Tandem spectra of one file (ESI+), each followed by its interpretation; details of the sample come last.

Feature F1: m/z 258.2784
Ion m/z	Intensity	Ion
41.038	0.08	C3H5+
43.053	0.37	C3H7+
57.070	1.00	C4H9+
71.085	0.40	C5H11+
85.101	0.13	C6H13+
258.280	0.07	C16H36NO+ precursor
What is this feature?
Ion formula probably C16H36NO+. RT 352 s.

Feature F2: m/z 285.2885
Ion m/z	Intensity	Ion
41.038	0.11	C3H5+
43.053	1.00	C3H7+
55.054	0.04
56.962	0.06
57.069	0.51	C4H9+
69.070	0.04	C5H9+
71.085	0.15	C5H11+
Identity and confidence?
Ion C17H37N2O+, likely [M+H]+ of C17H36N2O; structure open. RT 353 s.

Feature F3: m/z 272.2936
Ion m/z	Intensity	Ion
43.053	0.31	C3H7+
57.070	1.00	C4H9+
67.054	0.03
69.070	0.02
71.085	0.26	C5H11+
83.085	0.04	C6H11+
85.100	0.21	C6H13+
195.894	0.02
272.294	0.03	C17H38NO+ precursor
Identity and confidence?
Ion formula C17H38NO+; adduct and structure open. RT 352 s.

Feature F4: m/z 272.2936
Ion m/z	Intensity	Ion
41.039	0.05	C3H5+
43.053	0.49	C3H7+
55.053	0.08
56.965	0.04
57.070	1.00	C4H9+
71.048	0.05	C4H7O+
71.085	0.46	C5H11+
72.087	0.06
83.087	0.03
85.100	0.21	C6H13+
137.127	0.04
231.251	0.04
272.295	0.22	C17H38NO+ precursor
Which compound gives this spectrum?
Ion formula C17H38NO+; adduct and structure open. RT 355 s.

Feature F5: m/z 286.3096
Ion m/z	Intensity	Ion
41.038	0.03
43.053	0.43	C3H7+
55.054	0.02
57.069	1.00	C4H9+
69.070	0.03
71.085	0.49	C5H11+
85.100	0.27	C6H13+
286.310	0.18	C18H40NO+ precursor
Which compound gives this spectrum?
Ion formula C18H40NO+; adduct and structure open. RT 354 s.

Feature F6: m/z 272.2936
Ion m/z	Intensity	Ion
41.037	0.04
43.053	0.26	C3H7+
55.054	0.07	C4H7+
57.069	1.00	C4H9+
71.085	0.47	C5H11+
72.089	0.03
85.100	0.20	C6H13+
272.294	0.15	C17H38NO+ precursor
Best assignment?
Ion formula C17H38NO+; adduct and structure open. RT 354 s.

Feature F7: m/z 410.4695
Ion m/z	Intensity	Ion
41.038	0.12	C3H5+
43.053	0.79	C3H7+
44.048	0.06
55.054	0.08	C4H7+
57.070	1.00	C4H9+
71.086	0.44	C5H11+
83.084	0.05	C6H11+
85.100	0.07	C6H13+
99.062	0.03
130.159	0.06	C8H20N+
186.220	0.07	C12H28N+
187.226	0.09
201.010	0.03
410.473	0.23	C28H60N+ precursor
Identity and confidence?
Ion formula C28H60N+; adduct and structure open. Class: Organonitrogen compounds. RT 353 s.

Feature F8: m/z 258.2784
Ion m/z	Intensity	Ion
41.037	0.05
43.053	0.43	C3H7+
57.069	1.00	C4H9+
69.068	0.02
71.085	0.24	C5H11+
83.085	0.02
85.100	0.20	C6H13+
258.276	0.08	C16H36NO+ precursor
Best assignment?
Ion formula C16H36NO+; adduct and structure open. RT 354 s.

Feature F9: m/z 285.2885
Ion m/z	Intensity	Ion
43.053	0.64	C3H7+
55.054	0.05	C4H7+
57.069	1.00	C4H9+
58.071	0.11
69.069	0.05	C5H9+
71.085	0.83	C5H11+
83.084	0.13	C6H11+
85.100	0.38	C6H13+
86.094	0.05
109.065	0.03
130.158	0.65	C8H20N+
244.262	0.02
268.301	0.04
285.290	0.22	C17H37N2O+ precursor
Identity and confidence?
Ion C17H37N2O+, likely [M+H]+ of C17H36N2O; structure open. Class: Organic carbonic acids and derivatives. RT 353 s.
Candidates for C17H36N2O [M+H]+, with the chance of each: 16% 1,3-dioctylurea, CCCCCCCCNC(=O)NCCCCCCCC; 84% other

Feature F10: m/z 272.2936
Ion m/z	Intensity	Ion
41.038	0.38	C3H5+
43.053	0.97	C3H7+
57.070	1.00	C4H9+
58.072	0.04
67.054	0.03
69.070	0.07	C5H9+
71.086	0.04
What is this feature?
Ion formula C17H38NO+; adduct and structure open. RT 352 s.

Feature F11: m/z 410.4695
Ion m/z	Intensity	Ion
43.053	0.80	C3H7+
55.054	0.06	C4H7+
57.070	1.00	C4H9+
69.070	0.14	C5H9+
71.085	0.49	C5H11+
85.100	0.07	C6H13+
91.054	0.05
130.160	0.13	C8H20N+
159.089	0.08
186.221	0.21	C12H28N+
187.227	0.34
270.315	0.04
323.210	0.04
410.469	0.27	C28H60N+ precursor
Best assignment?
Ion formula C28H60N+; adduct and structure open. Class: Organonitrogen compounds. RT 357 s.

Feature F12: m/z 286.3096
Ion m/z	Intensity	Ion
41.038	0.26	C3H5+
43.053	0.94	C3H7+
55.054	0.07	C4H7+
57.069	1.00	C4H9+
71.085	0.09	C5H11+
Which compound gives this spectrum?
Ion formula C18H40NO+; adduct and structure open. RT 354 s.

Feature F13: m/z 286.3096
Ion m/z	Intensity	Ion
41.038	0.03
43.053	0.36	C3H7+
55.054	0.03
57.070	1.00	C4H9+
69.070	0.05	C5H9+
71.085	0.44	C5H11+
85.100	0.26	C6H13+
286.311	0.16	C18H40NO+ precursor
Identity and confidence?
Ion formula C18H40NO+; adduct and structure open. RT 355 s.

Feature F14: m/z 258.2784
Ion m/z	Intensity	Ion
41.038	0.31	C3H5+
43.053	1.00	C3H7+
55.054	0.09	C4H7+
57.069	0.60	C4H9+
69.069	0.03
What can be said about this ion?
Ion formula C16H36NO+; adduct and structure open. RT 355 s.

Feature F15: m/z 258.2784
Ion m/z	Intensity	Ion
41.038	0.36	C3H5+
43.053	1.00	C3H7+
55.054	0.04
57.070	0.74	C4H9+
69.070	0.03
71.086	0.05	C5H11+
Which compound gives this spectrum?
Ion formula C16H36NO+; adduct and structure open. RT 352 s.

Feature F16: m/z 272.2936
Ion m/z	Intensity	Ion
41.038	0.17	C3H5+
43.053	1.00	C3H7+
55.054	0.09	C4H7+
57.069	0.41	C4H9+
69.072	0.04
71.086	0.02
74.058	0.02
84.959	0.08
Best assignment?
Ion formula C17H38NO+; adduct and structure open. RT 354 s.

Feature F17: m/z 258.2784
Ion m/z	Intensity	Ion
41.038	0.27	C3H5+
43.053	1.00	C3H7+
55.054	0.03
57.069	0.56	C4H9+
71.085	0.02
Annotation?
Ion formula C16H36NO+; adduct and structure open. RT 354 s.

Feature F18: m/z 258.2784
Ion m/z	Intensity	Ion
41.038	0.04	C3H5+
43.053	0.47	C3H7+
55.054	0.02
57.070	1.00	C4H9+
69.070	0.02
71.085	0.26	C5H11+
85.101	0.18	C6H13+
258.280	0.08	C16H36NO+ precursor
Best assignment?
Ion formula C16H36NO+; adduct and structure open. RT 355 s.

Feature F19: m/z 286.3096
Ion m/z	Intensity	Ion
41.038	0.27	C3H5+
43.053	1.00	C3H7+
55.054	0.04	C4H7+
57.070	0.88	C4H9+
71.085	0.08	C5H11+
What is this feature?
Ion formula C18H40NO+; adduct and structure open. RT 355 s.

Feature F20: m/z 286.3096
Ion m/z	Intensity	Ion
41.038	0.22	C3H5+
43.054	1.00	C3H7+
55.054	0.04
57.070	0.82	C4H9+
71.085	0.08	C5H11+
Identity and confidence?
Ion formula C18H40NO+; adduct and structure open. RT 351 s.

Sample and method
Source: Phaeobacter piscinae
Acquired on: 6540 Q-TOF LC/MS
Run details: genome: PRJNA266107; strain: S26; time: 17 h
Title: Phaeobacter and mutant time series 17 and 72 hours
